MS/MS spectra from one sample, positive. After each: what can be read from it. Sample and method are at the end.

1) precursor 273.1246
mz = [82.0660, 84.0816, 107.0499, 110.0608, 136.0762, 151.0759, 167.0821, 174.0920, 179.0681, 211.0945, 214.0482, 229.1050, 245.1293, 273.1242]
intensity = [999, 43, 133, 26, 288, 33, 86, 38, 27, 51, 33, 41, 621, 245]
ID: Ion formula C15H17N2O3+; adduct and structure open. (p = 0.99). tR 137 s.
Peaks:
- 82.0660 = C5H8N+
- 84.0816 = C5H10N+
- 107.0499 = C7H7O+
- 136.0762 = C8H10NO+
- 167.0821 = C8H11N2O2+
- 245.1293 = C14H17N2O2+ (loss of CO)
- 273.1242 = C15H17N2O3+ (precursor)

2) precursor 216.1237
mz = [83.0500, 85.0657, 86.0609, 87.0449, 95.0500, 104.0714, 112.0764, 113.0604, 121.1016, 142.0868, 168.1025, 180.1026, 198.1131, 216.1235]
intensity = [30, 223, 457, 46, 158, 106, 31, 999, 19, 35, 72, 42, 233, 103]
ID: Ion C10H18NO4+, likely [M+H]+ of C10H17NO4; structure open. (p = 0.98). tR 137 s.
Peaks:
- 85.0657 = C5H9O+
- 86.0609 = C4H8NO+
- 87.0449 = C4H7O2+
- 95.0500 = C6H7O+
- 104.0714 = C4H10NO2+
- 113.0604 = C6H9O2+
- 168.1025 = C9H14NO2+ (loss of CH4O2)
- 180.1026 = C10H14NO2+ (loss of 2 H2O)
- 198.1131 = C10H16NO3+ (loss of H2O)
- 216.1235 = C10H18NO4+ (precursor)
Ranked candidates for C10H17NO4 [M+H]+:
- Fuscoatramide, CC(=CC(=O)NCCCC(=O)O)CCO (48%)
- CC(=O)CCCC(=O)NCCCC(=O)O (in silico) (4%)
- not listed (48%)

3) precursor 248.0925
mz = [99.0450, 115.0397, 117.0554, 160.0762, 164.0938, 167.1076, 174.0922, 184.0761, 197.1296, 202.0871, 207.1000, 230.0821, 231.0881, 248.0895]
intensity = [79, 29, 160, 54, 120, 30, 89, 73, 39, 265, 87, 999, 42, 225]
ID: Ion formula C13H14NO4+; adduct and structure open. (p = 0.99). tR 140 s.
Peaks:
- 99.0450 = C5H7O2+
- 117.0554 = C5H9O3+
- 160.0762 = C10H10NO+ (loss of C3H4O3)
- 174.0922 = C11H12NO+ (loss of C2H2O3)
- 184.0761 = C12H10NO+ (loss of CH2O2 + H2O)
- 202.0871 = C12H12NO2+ (loss of CH2O2)
- 230.0821 = C13H12NO3+ (loss of H2O)

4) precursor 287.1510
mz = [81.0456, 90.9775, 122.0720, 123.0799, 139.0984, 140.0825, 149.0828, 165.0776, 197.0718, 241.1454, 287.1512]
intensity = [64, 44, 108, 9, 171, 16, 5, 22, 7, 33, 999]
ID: Ion C15H19N4O2+, likely [M+H]+ of C15H18N4O2; structure open. (p = 0.95). tR 140 s.
Peaks:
- 81.0456 = C4H5N2+
- 122.0720 = C6H8N3+
- 139.0984 = C6H11N4+
- 140.0825 = C6H10N3O+
- 165.0776 = C7H9N4O+
- 197.0718 = C12H9N2O+ (loss of C3H10N2O)
- 241.1454 = C14H17N4+ (loss of CH2O2)
- 287.1512 = C15H19N4O2+ (precursor)
Ranked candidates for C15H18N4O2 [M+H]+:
- Cc1ncc(CNC(=O)C(O)Cc2ccccc2)c(N)n1 (in silico) (23%)
- not listed (77%)

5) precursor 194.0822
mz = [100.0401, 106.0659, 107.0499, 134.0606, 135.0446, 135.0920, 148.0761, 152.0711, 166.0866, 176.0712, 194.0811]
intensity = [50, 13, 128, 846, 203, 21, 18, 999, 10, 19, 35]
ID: Ion C10H12NO3+, likely [M+H]+ of C10H11NO3; structure open. (p = 0.95). tR 141 s.
Peaks:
- 100.0401 = C4H6NO2+ (loss of C6H6O)
- 107.0499 = C7H7O+ (loss of C3H5NO2)
- 134.0606 = C8H8NO+ (loss of C2H4O2)
- 135.0446 = C8H7O2+ (loss of C2H5NO)
- 152.0711 = C8H10NO2+ (loss of C2H2O)
- 194.0811 = C10H12NO3+ (precursor)
Ranked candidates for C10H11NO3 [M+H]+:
- N-[2-(4-Hydroxyphenyl)-2-oxoethyl]acetamide, CC(=O)NCC(=O)c1ccc(O)cc1 (19%)
- N-acetyl-2-(4-hydroxyphenyl)acetamide, CC(=O)NC(=O)Cc1ccc(O)cc1 (3%)
- not listed (78%)

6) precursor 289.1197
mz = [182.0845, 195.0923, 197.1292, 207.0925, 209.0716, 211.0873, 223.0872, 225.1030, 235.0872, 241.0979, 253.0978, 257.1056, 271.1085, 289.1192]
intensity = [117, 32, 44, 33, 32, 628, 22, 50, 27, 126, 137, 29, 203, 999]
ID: Ion C15H17N2O4+, likely [M+H]+ of C15H16N2O4; structure open. (p = 0.99). tR 142 s.
Peaks:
- 182.0845 = C12H10N2+•
- 195.0923 = C13H11N2+ (loss of C2H6O4)
- 207.0925 = C14H11N2+ (loss of CH6O4)
- 209.0716 = C13H9N2O+ (loss of C2H8O3)
- 211.0873 = C13H11N2O+ (loss of C2H6O3)
- 225.1030 = C14H13N2O+ (loss of CH2O2 + H2O)
- 235.0872 = C15H11N2O+ (loss of 3 H2O)
- 241.0979 = C14H13N2O2+ (loss of CH4O2)
- 253.0978 = C15H13N2O2+ (loss of 2 H2O)
- 271.1085 = C15H15N2O3+ (loss of H2O)
- 289.1192 = C15H17N2O4+ (precursor)
Ranked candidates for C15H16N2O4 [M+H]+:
- OCC(O)C(O)C(O)c1nccc2c1[nH]c1ccccc12 (in silico) (16%)
- not listed (84%)

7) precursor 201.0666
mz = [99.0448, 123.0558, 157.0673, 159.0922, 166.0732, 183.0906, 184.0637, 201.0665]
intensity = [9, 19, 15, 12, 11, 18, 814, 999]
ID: Ion formula C11H9N2O2+; adduct and structure open. (p = 1.00). tR 142 s.
Peaks:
- 184.0637 = C11H8N2O+•
- 201.0665 = C11H9N2O2+ (precursor)

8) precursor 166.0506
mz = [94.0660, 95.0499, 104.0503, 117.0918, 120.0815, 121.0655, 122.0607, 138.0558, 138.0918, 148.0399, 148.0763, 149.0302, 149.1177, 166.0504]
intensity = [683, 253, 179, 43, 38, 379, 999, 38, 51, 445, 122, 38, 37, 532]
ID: Ion C8H8NO3+, likely [M+H]+ of C8H7NO3; structure open. (p = 0.96). tR 142 s.
Peaks:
- 94.0660 = C6H8N+ (loss of C2O3)
- 95.0499 = C6H7O+ (loss of C2HNO2)
- 104.0503 = C7H6N+ (loss of CH2O3)
- 122.0607 = C7H8NO+ (loss of CO2)
- 148.0399 = C8H6NO2+ (loss of H2O)
- 166.0504 = C8H8NO3+ (precursor)
Ranked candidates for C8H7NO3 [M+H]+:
- 4-formamidobenzoic acid, O=CNc1ccc(C(=O)O)cc1 (21%)
- not listed (79%)

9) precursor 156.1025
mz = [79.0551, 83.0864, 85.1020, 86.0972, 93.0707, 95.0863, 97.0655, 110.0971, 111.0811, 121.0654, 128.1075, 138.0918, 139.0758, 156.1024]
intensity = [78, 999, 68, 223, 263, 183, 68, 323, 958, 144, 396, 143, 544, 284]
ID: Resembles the [M+H-H2O]+ spectrum of Norepinephrine (NCC(O)c1ccc(O)c(O)c1, m/z 152.0706); the precursor differs by +H4. Ion formula C8H14NO2+. The link is tentative. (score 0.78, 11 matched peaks). tR 142 s.
Peaks:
- 79.0551 = C6H7+ (loss of C2H7NO2)
- 83.0864 = C6H11+ (loss of C2H3NO2)
- 85.1020 = C6H13+ (loss of C2HNO2)
- 93.0707 = C7H9+ (loss of CH5NO2)
- 95.0863 = C7H11+ (loss of CH3NO2)
- 97.0655 = C6H9O+ (loss of C2H5NO)
- 110.0971 = C7H12N+ (loss of CH2O2)
- 111.0811 = C7H11O+ (loss of CH3NO)
- 128.1075 = C7H14NO+ (loss of CO)
- 138.0918 = C8H12NO+ (loss of H2O)
- 139.0758 = C8H11O2+ (loss of NH3)
- 156.1024 = C8H14NO2+ (precursor)

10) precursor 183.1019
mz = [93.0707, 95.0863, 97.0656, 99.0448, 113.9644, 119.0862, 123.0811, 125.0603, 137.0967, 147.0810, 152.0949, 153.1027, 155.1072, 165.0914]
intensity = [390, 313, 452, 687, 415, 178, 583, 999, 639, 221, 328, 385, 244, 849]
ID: Ion formula C10H15O3+; adduct and structure open. (p = 1.00). tR 143 s.
Peaks:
- 93.0707 = C7H9+ (loss of C3H6O3)
- 95.0863 = C7H11+ (loss of C3H4O3)
- 97.0656 = C6H9O+ (loss of C4H6O2)
- 99.0448 = C5H7O2+ (loss of C5H8O)
- 119.0862 = C9H11+ (loss of CH2O2 + H2O)
- 123.0811 = C8H11O+ (loss of C2H4O2)
- 125.0603 = C7H9O2+ (loss of C3H6O)
- 137.0967 = C9H13O+ (loss of CH2O2)
- 147.0810 = C10H11O+ (loss of 2 H2O)
- 155.1072 = C9H15O2+ (loss of CO)
- 165.0914 = C10H13O2+ (loss of H2O)

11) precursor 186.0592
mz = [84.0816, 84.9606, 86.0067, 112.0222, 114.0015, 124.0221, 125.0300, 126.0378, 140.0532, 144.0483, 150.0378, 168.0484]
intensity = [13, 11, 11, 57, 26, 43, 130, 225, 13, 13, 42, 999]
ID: Ion C8H12NO2S+, likely [M+H]+ of C8H11NO2S; structure open. Likely class: Azoles. (p = 0.91). tR 144 s.
Peaks:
- 112.0222 = C5H6NS+ (loss of C3H6O2)
- 124.0221 = C6H6NS+ (loss of C2H6O2)
- 125.0300 = C6H7NS+•
- 126.0378 = C6H8NS+ (loss of C2H4O2)
- 150.0378 = C8H8NS+ (loss of 2 H2O)
- 168.0484 = C8H10NOS+ (loss of H2O)

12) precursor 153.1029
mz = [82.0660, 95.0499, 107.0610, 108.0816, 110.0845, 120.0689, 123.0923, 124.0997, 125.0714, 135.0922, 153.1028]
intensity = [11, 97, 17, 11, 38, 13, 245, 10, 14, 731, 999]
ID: Ion formula C8H13N2O+; adduct and structure open. (p = 1.00). tR 144 s.
Peaks:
- 95.0499 = C6H7O+ (loss of C2H6N2)
- 123.0923 = C7H11N2+ (loss of CH2O)
- 135.0922 = C8H11N2+ (loss of H2O)
- 153.1028 = C8H13N2O+ (precursor)

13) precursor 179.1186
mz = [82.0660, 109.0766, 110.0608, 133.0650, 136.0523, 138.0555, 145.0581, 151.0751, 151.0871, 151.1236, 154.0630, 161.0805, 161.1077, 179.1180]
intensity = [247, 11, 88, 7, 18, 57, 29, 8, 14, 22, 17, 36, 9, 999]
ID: Ion formula C10H15N2O+; adduct and structure open. (p = 0.99). tR 144 s.
Peaks:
- 82.0660 = C5H8N+ (loss of C5H7NO)
- 109.0766 = C6H9N2+ (loss of C4H6O)
- 110.0608 = C6H8NO+ (loss of C4H7N)
- 151.0871 = C8H11N2O+ (loss of C2H4)
- 151.1236 = C9H15N2+ (loss of CO)
- 179.1180 = C10H15N2O+ (precursor)

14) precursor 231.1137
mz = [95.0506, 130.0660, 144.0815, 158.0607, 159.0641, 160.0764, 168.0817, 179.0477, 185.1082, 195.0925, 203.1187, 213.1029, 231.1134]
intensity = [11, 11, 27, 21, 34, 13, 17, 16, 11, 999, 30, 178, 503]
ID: Ion C13H15N2O2+, likely [M+H]+ of C13H14N2O2; structure open. (p = 0.90). tR 146 s.
Peaks:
- 195.0925 = C13H11N2+ (loss of 2 H2O)
- 213.1029 = C13H13N2O+ (loss of H2O)
- 231.1134 = C13H15N2O2+ (precursor)
Ranked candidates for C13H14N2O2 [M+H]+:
- 9-amino-1,2,3,4-tetrahydroacridine-1,3-diol, Nc1c2c(nc3ccccc13)CC(O)CC2O (15%)
- not listed (85%)

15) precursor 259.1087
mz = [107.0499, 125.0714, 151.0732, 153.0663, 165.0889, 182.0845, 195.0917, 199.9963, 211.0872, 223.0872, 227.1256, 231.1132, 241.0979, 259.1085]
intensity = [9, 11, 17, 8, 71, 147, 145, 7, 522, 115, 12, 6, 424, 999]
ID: Ion C14H15N2O3+, likely [M+H]+ of C14H14N2O3; structure open. (p = 0.99). tR 147 s.
Peaks:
- 182.0845 = C12H10N2+•
- 211.0872 = C13H11N2O+ (loss of CH4O2)
- 223.0872 = C14H11N2O+ (loss of 2 H2O)
- 241.0979 = C14H13N2O2+ (loss of H2O)
- 259.1085 = C14H15N2O3+ (precursor)
Ranked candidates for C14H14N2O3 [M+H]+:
- Pyridindolol, OCc1cc2c([nH]c3ccccc32)c(C(O)CO)n1 (30%)
- OCC(O)C(O)c1nccc2c1[nH]c1ccccc12 (in silico) (8%)
- not listed (62%)

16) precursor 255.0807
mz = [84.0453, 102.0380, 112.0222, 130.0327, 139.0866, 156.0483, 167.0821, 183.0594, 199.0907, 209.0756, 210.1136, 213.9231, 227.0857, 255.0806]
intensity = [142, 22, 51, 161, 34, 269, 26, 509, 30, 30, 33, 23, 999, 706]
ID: Ion formula C11H15N2O3S+; adduct and structure open. (p = 0.99). tR 147 s.
Peaks:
- 84.0453 = C4H6NO+
- 112.0222 = C5H6NS+
- 130.0327 = C5H8NOS+
- 156.0483 = C7H10NOS+ (loss of C4H5NO2)
- 183.0594 = C8H11N2OS+ (loss of C3H4O2)
- 227.0857 = C10H15N2O2S+ (loss of CO)
- 255.0806 = C11H15N2O3S+ (precursor)

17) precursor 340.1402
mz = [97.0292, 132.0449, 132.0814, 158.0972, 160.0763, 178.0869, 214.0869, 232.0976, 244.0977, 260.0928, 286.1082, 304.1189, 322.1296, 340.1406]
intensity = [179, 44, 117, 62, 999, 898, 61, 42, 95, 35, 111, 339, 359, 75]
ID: Ion C16H22NO7+, likely [M+H]+ of C16H21NO7; structure open. (p = 0.97). tR 148 s.
Peaks:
- 97.0292 = C5H5O2+
- 132.0449 = C8H6NO+
- 132.0814 = C9H10N+
- 158.0972 = C11H12N+
- 160.0763 = C10H10NO+
- 178.0869 = C10H12NO2+
- 214.0869 = C13H12NO2+
- 232.0976 = C13H14NO3+
- 244.0977 = C14H14NO3+ (loss of C2H8O4)
- 286.1082 = C16H16NO4+ (loss of 3 H2O)
- 304.1189 = C16H18NO5+ (loss of 2 H2O)
- 322.1296 = C16H20NO6+ (loss of H2O)
- 340.1406 = C16H22NO7+ (precursor)

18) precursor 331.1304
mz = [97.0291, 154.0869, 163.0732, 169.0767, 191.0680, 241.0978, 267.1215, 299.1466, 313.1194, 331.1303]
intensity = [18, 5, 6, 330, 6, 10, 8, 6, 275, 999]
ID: Best formula C17H18N2O5 as [M+H]+; not identified further. tR 148 s.
Peaks:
- 97.0291 = C5H5O2+
- 169.0767 = C11H9N2+
- 313.1194 = C17H17N2O4+ (loss of H2O)
- 331.1303 = C17H19N2O5+ (precursor)

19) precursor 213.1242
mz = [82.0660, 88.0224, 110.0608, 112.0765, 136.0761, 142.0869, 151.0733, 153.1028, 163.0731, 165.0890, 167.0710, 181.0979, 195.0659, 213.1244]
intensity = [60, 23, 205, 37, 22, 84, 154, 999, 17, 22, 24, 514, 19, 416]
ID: Ion formula C10H17N2O3+; adduct and structure open. (p = 0.98). tR 150 s.
Peaks:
- 82.0660 = C5H8N+
- 110.0608 = C6H8NO+
- 142.0869 = C7H12NO2+ (loss of C3H5NO)
- 153.1028 = C8H13N2O+ (loss of C2H4O2)
- 181.0979 = C9H13N2O2+ (loss of CH4O)
- 213.1244 = C10H17N2O3+ (precursor)

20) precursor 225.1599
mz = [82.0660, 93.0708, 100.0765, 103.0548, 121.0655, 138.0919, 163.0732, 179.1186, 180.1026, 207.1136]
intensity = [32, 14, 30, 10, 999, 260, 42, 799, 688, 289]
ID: Ion formula C12H21N2O2+; adduct and structure open. (p = 1.00). tR 151 s.
Peaks:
- 121.0655 = C8H9O+
- 138.0919 = C8H12NO+ (loss of C4H9NO)
- 179.1186 = C10H15N2O+ (loss of C2H6O)
- 180.1026 = C10H14NO2+ (loss of C2H7N)
Ranked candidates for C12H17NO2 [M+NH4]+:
- C4 0 N-Acyl Tyramine, CCCC(=O)NCCc1ccc(O)cc1 (25%)
- not listed (75%)

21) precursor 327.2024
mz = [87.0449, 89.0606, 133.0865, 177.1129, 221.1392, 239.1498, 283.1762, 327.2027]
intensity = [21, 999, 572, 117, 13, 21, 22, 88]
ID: Ion formula C14H31O8+; adduct and structure open. (p = 1.00). tR 151 s.
Peaks:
- 89.0606 = C4H9O2+
- 133.0865 = C6H13O3+
- 177.1129 = C8H17O4+
- 327.2027 = C14H31O8+ (precursor)

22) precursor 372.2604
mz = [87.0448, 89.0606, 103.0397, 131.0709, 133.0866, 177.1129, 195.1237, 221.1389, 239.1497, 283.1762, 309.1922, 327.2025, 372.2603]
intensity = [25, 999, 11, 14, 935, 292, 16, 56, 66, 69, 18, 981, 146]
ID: Ion C16H38NO8+, likely [M+NH4]+ of C16H34O8; structure open. (p = 0.96). tR 151 s.
Peaks:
- 89.0606 = C4H9O2+
- 133.0866 = C6H13O3+
- 177.1129 = C8H17O4+
- 239.1497 = C10H23O6+
- 283.1762 = C12H27O7+ (loss of C4H11NO)
- 327.2025 = C14H31O8+ (loss of C2H7N)
- 372.2603 = C16H38NO8+ (precursor)
Ranked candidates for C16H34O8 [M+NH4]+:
- CCOCCOCCOCCOCCOCCOCCOCCO (20%)
- not listed (80%)

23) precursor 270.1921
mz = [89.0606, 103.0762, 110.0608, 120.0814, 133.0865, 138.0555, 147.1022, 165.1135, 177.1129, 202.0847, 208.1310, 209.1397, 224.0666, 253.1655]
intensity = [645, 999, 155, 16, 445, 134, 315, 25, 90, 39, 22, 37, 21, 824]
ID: [M+NH4]+ of C11H24O6: 2,5,8,11,14-Pentaoxahexadecan-16-ol, COCCOCCOCCOCCOCCO. Likely class: Organooxygen compounds. (p = 0.95). tR 152 s.
Peaks:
- 89.0606 = C4H9O2+
- 103.0762 = C5H11O2+ from *CCOCCOC
- 133.0865 = C6H13O3+
- 147.1022 = C7H15O3+ from *CCOCCOCCOC
- 177.1129 = C8H17O4+ (loss of C3H11NO2)
- 253.1655 = C11H25O6+ (loss of NH3)
Ranked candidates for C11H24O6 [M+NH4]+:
- 2,5,8,11,14-Pentaoxahexadecan-16-ol, COCCOCCOCCOCCOCCO (95%)
- not listed (5%)

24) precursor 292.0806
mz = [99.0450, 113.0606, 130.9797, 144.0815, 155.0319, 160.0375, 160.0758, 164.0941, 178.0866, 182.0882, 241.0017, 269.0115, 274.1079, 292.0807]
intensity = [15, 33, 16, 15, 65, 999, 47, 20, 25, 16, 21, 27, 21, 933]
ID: Ion C12H15NNaO6+, likely [M+Na]+ of C12H15NO6; structure open. (p = 0.98). tR 153 s.
Peaks:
- 155.0319 = C5H8NaO4+
- 160.0375 = C7H7NNaO2+
- 160.0758 = C10H10NO+
- 292.0807 = C12H15NNaO6+ (precursor)
Ranked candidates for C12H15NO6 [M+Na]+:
- Nc1ccccc1C(=O)OC1OC(CO)C(O)C1O (11%)
- not listed (89%)

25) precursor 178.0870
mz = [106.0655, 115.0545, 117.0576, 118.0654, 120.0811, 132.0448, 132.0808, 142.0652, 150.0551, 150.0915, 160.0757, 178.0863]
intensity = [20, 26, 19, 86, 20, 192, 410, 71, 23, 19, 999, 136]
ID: Ion C10H12NO2+, likely [M+H]+ of C10H11NO2; structure open. (p = 0.90). tR 156 s.
Peaks:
- 118.0654 = C8H8N+ (loss of C2H4O2)
- 132.0448 = C8H6NO+ (loss of C2H6O)
- 132.0808 = C9H10N+ (loss of CH2O2)
- 142.0652 = C10H8N+ (loss of 2 H2O)
- 160.0757 = C10H10NO+ (loss of H2O)
- 178.0863 = C10H12NO2+ (precursor)
Ranked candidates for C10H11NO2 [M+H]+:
- 3-(2-hydroxyethyl)-1,3-dihydroindol-2-one, O=C1Nc2ccccc2C1CCO (9%)
- 3-hydroxy-1,3,4,5-tetrahydro-1-benzazepin-2-one, O=C1Nc2ccccc2CCC1O (8%)
- 3a-Hydroxyfuroindoline, OC12CCOC1Nc1ccccc12 (4%)
- CC1c2ccccc2NC(=O)C1O (in silico) (3%)
- not listed (76%)

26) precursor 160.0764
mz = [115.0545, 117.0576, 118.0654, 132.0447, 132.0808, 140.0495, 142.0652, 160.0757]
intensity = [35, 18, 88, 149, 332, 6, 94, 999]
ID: Ion formula C10H10NO+; adduct and structure open. (p = 1.00). tR 156 s.
Peaks:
- 115.0545 = C9H7+ (loss of CH3NO)
- 118.0654 = C8H8N+ (loss of C2H2O)
- 132.0447 = C8H6NO+ (loss of C2H4)
- 132.0808 = C9H10N+ (loss of CO)
- 142.0652 = C10H8N+ (loss of H2O)
- 160.0757 = C10H10NO+ (precursor)

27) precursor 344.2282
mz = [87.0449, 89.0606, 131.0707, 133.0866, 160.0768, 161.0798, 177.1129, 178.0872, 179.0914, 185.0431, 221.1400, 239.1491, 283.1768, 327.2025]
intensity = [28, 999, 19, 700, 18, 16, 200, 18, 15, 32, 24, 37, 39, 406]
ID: [M+NH4]+ of C14H30O8: heptaethylene glycol, OCCOCCOCCOCCOCCOCCOCCO. (p = 0.96). tR 157 s.
Peaks:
- 89.0606 = C4H9O2+ from *CCOCCO
- 133.0866 = C6H13O3+ from *CCOCCOCCO
- 177.1129 = C8H17O4+ from *CCOCCOCCOCCO
- 327.2025 = C14H31O8+ (loss of NH3)
Ranked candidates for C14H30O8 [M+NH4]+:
- heptaethylene glycol, OCCOCCOCCOCCOCCOCCOCCO (96%)
- not listed (4%)

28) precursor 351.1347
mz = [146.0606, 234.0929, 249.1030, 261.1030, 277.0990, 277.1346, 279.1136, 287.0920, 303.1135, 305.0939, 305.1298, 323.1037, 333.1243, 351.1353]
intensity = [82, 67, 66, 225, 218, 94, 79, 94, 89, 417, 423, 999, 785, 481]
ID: Ion C20H19N2O4+, likely [M+H]+ of C20H18N2O4; structure open. (p = 0.78). tR 158 s.
Peaks:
- 146.0606 = C9H8NO+
- 234.0929 = C16H12NO+
- 249.1030 = C16H13N2O+
- 261.1030 = C17H13N2O+ (loss of C3H6O3)
- 277.0990 = C17H13N2O2+ (loss of C3H6O2)
- 277.1346 = C18H17N2O+ (loss of C2H2O3)
- 279.1136 = C17H15N2O2+ (loss of C3H4O2)
- 303.1135 = C19H15N2O2+ (loss of CH4O2)
- 305.0939 = C18H13N2O3+ (loss of C2H6O)
- 305.1298 = C19H17N2O2+ (loss of CH2O2)
- 323.1037 = C18H15N2O4+ (loss of C2H4)
- 333.1243 = C20H17N2O3+ (loss of H2O)
- 351.1353 = C20H19N2O4+ (precursor)

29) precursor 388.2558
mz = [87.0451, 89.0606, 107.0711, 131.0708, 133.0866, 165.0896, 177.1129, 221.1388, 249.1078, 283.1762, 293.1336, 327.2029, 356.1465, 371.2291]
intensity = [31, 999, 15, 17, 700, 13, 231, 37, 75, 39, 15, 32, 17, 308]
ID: [M+NH4]+ of C16H34O9: Octaethylene glycol, OCCOCCOCCOCCOCCOCCOCCOCCO. Likely class: Organooxygen compounds. (p = 0.91). tR 160 s.
Peaks:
- 89.0606 = C4H9O2+ from *CCOCCO
- 133.0866 = C6H13O3+ from *CCOCCOCCO
- 177.1129 = C8H17O4+ from *CCOCCOCCOCCO
- 371.2291 = C16H35O9+ (loss of NH3)
Ranked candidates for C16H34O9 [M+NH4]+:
- Octaethylene glycol, OCCOCCOCCOCCOCCOCCOCCOCCO (91%)
- not listed (9%)

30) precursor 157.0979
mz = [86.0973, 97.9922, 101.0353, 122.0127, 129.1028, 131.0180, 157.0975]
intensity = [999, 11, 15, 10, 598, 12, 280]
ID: Ion C7H13N2O2+, likely [M+H]+ of C7H12N2O2; structure open. (p = 0.93). tR 161 s.
Peaks:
- 86.0973 = C5H12N+ (loss of C2HNO2)
- 129.1028 = C6H13N2O+ (loss of CO)
- 157.0975 = C7H13N2O2+ (precursor)

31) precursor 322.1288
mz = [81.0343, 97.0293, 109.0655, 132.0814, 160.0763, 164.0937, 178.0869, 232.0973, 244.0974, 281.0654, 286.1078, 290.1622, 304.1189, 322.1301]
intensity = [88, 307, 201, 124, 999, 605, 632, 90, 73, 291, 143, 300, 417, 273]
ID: Ion formula C16H20NO6+; adduct and structure open. (p = 1.00). tR 161 s.
Peaks:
- 81.0343 = C5H5O+
- 97.0293 = C5H5O2+
- 109.0655 = C7H9O+
- 132.0814 = C9H10N+
- 160.0763 = C10H10NO+
- 178.0869 = C10H12NO2+
- 232.0973 = C13H14NO3+ (loss of C3H6O3)
- 244.0974 = C14H14NO3+ (loss of C2H6O3)
- 286.1078 = C16H16NO4+ (loss of 2 H2O)
- 304.1189 = C16H18NO5+ (loss of H2O)
- 322.1301 = C16H20NO6+ (precursor)

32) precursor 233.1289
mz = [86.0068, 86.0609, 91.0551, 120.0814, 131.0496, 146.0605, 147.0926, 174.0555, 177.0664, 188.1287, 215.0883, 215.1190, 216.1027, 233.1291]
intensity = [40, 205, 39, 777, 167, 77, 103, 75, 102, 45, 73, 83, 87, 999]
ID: Ion C13H17N2O2+, likely [M+H]+ of C13H16N2O2; structure open. (p = 0.80). tR 162 s.
Peaks:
- 86.0609 = C4H8NO+
- 91.0551 = C7H7+
- 120.0814 = C8H10N+
- 131.0496 = C9H7O+
- 146.0605 = C9H8NO+ (loss of C4H9NO)
- 147.0926 = C9H11N2+ (loss of C4H6O2)
- 174.0555 = C10H8NO2+ (loss of C3H9N)
- 177.0664 = C9H9N2O2+ (loss of C4H8)
- 215.1190 = C13H15N2O+ (loss of H2O)
- 216.1027 = C13H14NO2+ (loss of NH3)
- 233.1291 = C13H17N2O2+ (precursor)
Ranked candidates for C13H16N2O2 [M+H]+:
- NC(Cc1ccccc1)C(=O)N1CCCC1=O (in silico) (9%)
- 3-benzyl-1,6-dimethylpiperazine-2,5-dione, CC1C(=O)NC(Cc2ccccc2)C(=O)N1C (4%)
- not listed (87%)

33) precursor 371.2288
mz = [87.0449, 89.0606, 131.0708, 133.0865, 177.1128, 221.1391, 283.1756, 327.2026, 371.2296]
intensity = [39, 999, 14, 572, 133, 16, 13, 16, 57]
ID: Ion formula C16H35O9+; adduct and structure open. (p = 0.99). tR 163 s.
Peaks:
- 89.0606 = C4H9O2+
- 133.0865 = C6H13O3+
- 177.1128 = C8H17O4+
- 371.2296 = C16H35O9+ (precursor)

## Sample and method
Listed for the study as a whole: Epicoccum, Bacillus
Instrument: Q Exactive
Preparation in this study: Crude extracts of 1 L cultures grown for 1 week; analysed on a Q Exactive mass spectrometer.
Sample: setting: light; material: crude extract of culture; time: 1 week
Dataset: Florida Citrus Strains crude extracts - 02212020
MassIVE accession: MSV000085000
